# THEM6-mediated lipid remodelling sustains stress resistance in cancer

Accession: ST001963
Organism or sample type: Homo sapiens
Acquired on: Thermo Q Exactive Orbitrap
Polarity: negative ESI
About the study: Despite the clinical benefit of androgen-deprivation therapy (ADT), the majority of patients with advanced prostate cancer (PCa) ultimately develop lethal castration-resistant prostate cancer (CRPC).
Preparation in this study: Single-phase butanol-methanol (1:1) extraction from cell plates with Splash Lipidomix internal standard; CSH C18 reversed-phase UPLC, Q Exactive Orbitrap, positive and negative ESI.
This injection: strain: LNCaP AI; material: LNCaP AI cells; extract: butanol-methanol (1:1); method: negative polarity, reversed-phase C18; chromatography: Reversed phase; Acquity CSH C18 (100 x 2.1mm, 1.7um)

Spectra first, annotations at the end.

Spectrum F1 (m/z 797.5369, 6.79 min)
78.9586/2.3
96.9696/13.5 H2O4P-
152.9957/7.1 C3H6O5P-
279.2332/100.0 C18H31O2-
281.2491/26.8 C18H33O2-
305.2489/29.7 C20H33O2-
307.2646/87.0 C20H35O2-
308.2691/3.8
797.5356/19.1 precursor
Spectrum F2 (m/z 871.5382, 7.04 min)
81.9825/55.3
85.8643/43.9
241.0122/57.7 C6H10O8P-
281.2482/100.0 C18H33O2-
291.2347/88.7
514.4749/65.8 C35H62O2-•
871.5314/92.0 precursor
Spectrum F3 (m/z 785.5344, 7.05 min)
78.9587/27.5 O3P-
96.9697/95.1 H2O4P-
110.8850/4.5
138.0137/5.5
143.9367/4.8
152.9959/5.1 C3H6O5P-
208.1381/4.6
217.2568/4.5
267.2330/24.1 C17H31O2-
279.2328/33.9 C18H31O2-
281.2485/100.0 C18H33O2-
293.2486/96.4 C19H33O2-
295.2639/38.0 C19H35O2-
307.2644/20.5 C20H35O2-
428.9272/5.1
540.3773/5.1
622.4982/5.3
676.2472/5.4
713.6774/6.1
785.5383/26.5 precursor

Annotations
F1 (797.5369): Fragments are those of a phosphatidylglycerol (or its isomer BMP). Mass fits PG 18:2_20:2, C44H79O10P, as [M-H]-. Chain lengths come from the fragments; sn-positions and double-bond positions are open.
F2 (871.5382): PI 18:1_19:3, C46H81O13P, [M-H]-; phosphatidylinositol by its class-specific fragments.
F3 (785.5344): Level 3: PG 37:3 | C43H79O10P | [M-H]-. Sum composition; the individual chains are not resolved.
